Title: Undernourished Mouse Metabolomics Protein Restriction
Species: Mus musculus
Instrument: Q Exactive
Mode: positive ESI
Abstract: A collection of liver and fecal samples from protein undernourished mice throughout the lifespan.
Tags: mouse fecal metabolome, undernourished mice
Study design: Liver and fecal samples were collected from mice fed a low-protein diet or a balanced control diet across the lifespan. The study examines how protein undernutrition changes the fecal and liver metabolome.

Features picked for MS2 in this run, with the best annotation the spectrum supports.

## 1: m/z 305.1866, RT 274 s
180.1017; 10000 (C10H14NO2+)
166.0862; 2490 (C9H12NO2+)
305.1850; 2164 (precursor)
138.0912; 1840 (C8H12NO+)
108.0807; 1355 (C7H10N+)
124.0756; 1324 (C7H10NO+)
245.1643; 1292 (C15H21N2O+ (loss of C2H4O2))
95.0854; 1289 (C7H11+)
120.0807; 1143 (C8H10N+)
67.0543; 769 (C5H7+)
287.1386; 764
121.0886; 743
245.1279; 690 (C14H17N2O2+ (loss of C3H8O))
86.0963; 678 (C5H12N+)
104.0526; 676
168.1015; 493 (C9H14NO2+)
132.1016; 465 (C6H14NO2+)
146.0633; 436
Interpretation: Ion formula C17H25N2O3+; adduct and structure open.

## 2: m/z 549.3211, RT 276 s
496.2718; 10000 (C26H42NO6S+ (loss of 2 H2O + NH3))
126.0219; 9863 (C2H8NO3S+)
478.2615; 6631 (C26H40NO5S+ (loss of H9NO3))
335.2368; 2966
460.2510; 2339 (C26H38NO4S+ (loss of H11NO4))
70.0650; 2120 (C4H8N+)
208.0638; 1819 (C7H14NO4S+)
86.0962; 1779 (C5H12N+)
95.0854; 1720 (C7H11+)
353.2472; 1631
105.0697; 1567 (C8H9+)
72.0807; 1484 (C4H10N+)
119.0855; 1360 (C9H11+)
93.0698; 1344 (C7H9+)
159.1163; 1327 (C12H15+)
196.0276; 1265 (C5H10NO5S+)
81.0698; 1244 (C6H9+)
293.2256; 1220
Interpretation: Likely formula C26H45NO8S ([M+NH4]+, ion C26H49N2O8S+).
Candidates for C26H45NO8S [M+NH4]+, with the chance of each: CC(CCC(=O)NCCS(=O)(=O)O)C1CCC2(O)C3C(O)CC4CC(O)CC(O)C4(C)C3CCC12C: 7% | CC(CCC(=O)NCCS(=O)(=O)O)C1CCC2C3C(O)CC4C(O)C(O)CCC4(C)C3CC(O)C12C: 4% | not listed: 89%

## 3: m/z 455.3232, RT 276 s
70.0651; 10000 (C4H8N+)
229.1543; 7349 (C11H21N2O3+)
86.0963; 3958 (C5H12N+)
199.1806; 474 (C11H23N2O+)
227.1747; 389
183.1492; 378
180.1021; 256
84.0807; 205
Interpretation: Ion formula C23H43N4O5+; adduct and structure open. Class: Polypeptides.

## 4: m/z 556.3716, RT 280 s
70.0651; 10000 (C4H8N+)
229.1543; 8579 (C11H21N2O3+)
86.0963; 4795 (C5H12N+)
187.1439; 3752 (C9H19N2O2+)
215.1388; 1974 (C10H19N2O3+)
101.0709; 770 (C4H9N2O+)
342.2376; 644 (C17H32N3O4+)
74.0599; 620 (C3H8NO+)
328.2228; 479 (C16H30N3O4+)
69.0698; 447 (C5H9+)
142.1228; 426 (C8H16NO+)
120.0808; 257
Interpretation: Likely formula C27H49N5O7 ([M+H]+, ion C27H50N5O7+). Class: Polypeptides.

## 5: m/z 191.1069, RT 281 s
191.1066; 10000 (precursor)
163.1117; 9448 (C11H15O+ (loss of CO))
145.1011; 4451 (C11H13+ (loss of CH2O2))
93.0700; 3984 (C7H9+ (loss of C5H6O2))
173.0962; 3635 (C12H13O+ (loss of H2O))
107.0856; 3210 (C8H11+ (loss of C4H4O2))
121.1013; 2822 (C9H13+ (loss of C3H2O2))
79.0542; 2812 (C6H7+)
131.0857; 2625 (C10H11+ (loss of C2H4O2))
91.0543; 2404 (C7H7+)
67.0543; 2067 (C5H7+)
135.1168; 2045 (C10H15+ (loss of C2O2))
149.0961; 1880 (C10H13O+ (loss of C2H2O))
119.0856; 1680 (C9H11+ (loss of C3H4O2))
81.0699; 1599 (C6H9+)
117.0699; 1520 (C9H9+ (loss of C3H6O2))
105.0700; 1417 (C8H9+ (loss of C4H6O2))
55.0181; 1241 (C3H3O+)
Interpretation: Ion formula C12H15O2+; adduct and structure open.

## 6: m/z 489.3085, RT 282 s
70.0651; 10000 (C4H8N+)
229.1544; 8052 (C11H21N2O3+)
120.0807; 3318 (C8H10N+)
86.0963; 2834 (C5H12N+)
233.1652; 574 (C14H21N2O+)
261.1596; 419 (C15H21N2O2+)
263.1404; 403
102.0914; 321
104.0526; 283
489.3147; 273
227.1757; 222
84.0808; 217
199.1802; 204
Interpretation: Ion formula C26H41N4O5+; adduct and structure open. Class: Polypeptides.

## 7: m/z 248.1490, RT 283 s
167.1064; 10000 (C10H15O2+ (loss of CH7NO3))
121.1012; 7339 (C9H13+)
149.0959; 3535 (C10H13O+ (loss of CH9NO4))
185.1171; 3435 (C10H17O3+ (loss of CH5NO2))
195.1014; 3301 (C11H15O3+ (loss of 2 H2O + NH3))
131.0854; 1984 (C10H11+)
213.1111; 1809 (C11H17O4+ (loss of H2O + NH3))
93.0697; 1671 (C7H9+)
230.1461; 1506
107.0855; 1487 (C8H11+)
67.0542; 1470 (C5H7+)
79.0541; 1437 (C6H7+)
148.1196; 942
123.0803; 870 (C8H11O+)
83.0489; 851 (C5H7O+)
81.0696; 837 (C6H9+)
177.0908; 743 (C11H13O2+ (loss of H9NO3))
139.1118; 717 (C9H15O+)
Interpretation: Likely formula C11H18O5 ([M+NH4]+, ion C11H22NO5+).

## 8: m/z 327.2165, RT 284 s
291.1944; 10000
81.0698; 6138 (C6H9+)
95.0854; 5322 (C7H11+)
93.0698; 4998 (C7H9+)
67.0543; 4890 (C5H7+)
91.0541; 4246 (C7H7+)
79.0541; 4099 (C6H7+)
57.0337; 3889 (C3H5O+)
273.1860; 3833
107.0855; 3511 (C8H11+)
55.0545; 3303 (C4H7+)
120.0805; 3003
109.0650; 2983 (C7H9O+)
123.0803; 2798 (C8H11O+)
309.2056; 2786 (C18H29O4+ (loss of H2O))
69.0698; 2756 (C5H9+)
83.0854; 2749 (C6H11+)
99.0802; 2703
Interpretation: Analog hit: FA 18:3;O2 | [M+H-H2O]+ | delta +34.0055 | +H2O2. Ion formula C18H31O5+. Likely change: two hydroxyls across a double bond. The scaffold is a hypothesis.

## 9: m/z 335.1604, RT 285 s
257.1279; 10000 (C15H17N2O2+ (loss of C2H6O3))
303.1335; 6919 (C16H19N2O4+ (loss of CH4O))
229.1333; 3586 (C14H17N2O+)
285.1228; 1827 (C16H17N2O3+ (loss of CH6O2))
166.0862; 1302 (C9H12NO2+)
212.1069; 657 (C14H14NO+)
148.0755; 626 (C9H10NO+)
122.0599; 573 (C7H8NO+)
173.0709; 543 (C10H9N2O+)
243.1119; 467 (C14H15N2O2+ (loss of C3H8O3))
228.0885; 460
201.1388; 452 (C13H17N2+)
259.1435; 413 (C15H19N2O2+ (loss of C2H4O3))
81.0698; 367
299.2010; 345
79.0540; 333
93.0696; 306
106.0650; 302
Interpretation: Likely formula C17H22N2O5 ([M+H]+, ion C17H23N2O5+).

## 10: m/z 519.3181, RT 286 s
70.0651; 10000 (C4H8N+)
243.1698; 7705 (C12H23N2O3+)
86.0963; 2424 (C5H12N+)
136.0755; 2341 (C8H10NO+)
249.1586; 610 (C14H21N2O2+)
146.1175; 556 (C7H16NO2+)
84.0806; 379
272.1277; 254
183.1489; 240
81.0699; 221
Interpretation: Ion formula C27H43N4O6+; adduct and structure open. Class: Polypeptides.

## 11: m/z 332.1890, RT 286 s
255.1587; 10000 (C14H23O4+ (loss of C2H7NS))
81.0698; 9873 (C6H9+)
219.1376; 9438 (C14H19O2+)
315.1620; 8188 (C16H27O4S+ (loss of NH3))
237.1482; 7856 (C14H21O3+ (loss of C2H9NOS))
95.0854; 7710 (C7H11+)
173.1323; 7295 (C13H17+)
93.0698; 6943 (C7H9+)
332.1883; 5620 (precursor)
67.0542; 5054 (C5H7+)
201.1275; 4207 (C14H17O+)
79.0541; 4114 (C6H7+)
131.0854; 4102 (C10H11+)
107.0853; 3950 (C8H11+)
191.1430; 3794 (C13H19O+)
121.0647; 3779 (C8H9O+)
135.0804; 3523 (C9H11O+)
149.1326; 3464 (C11H17+)
Interpretation: Ion formula C16H30NO4S+; adduct and structure open.

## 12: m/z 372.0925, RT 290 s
291.0134; 10000 (C13H7O8+ (loss of C2H11NO2))
161.0232; 2239 (C9H5O3+)
219.0287; 1826 (C11H7O5+)
103.0179; 640
309.0237; 511 (C13H9O9+ (loss of C2H9NO))
323.0419; 408
191.0332; 326
223.0237; 236
205.0129; 230
Interpretation: Precursor ion composition C15H18NO10+; no structure assigned.
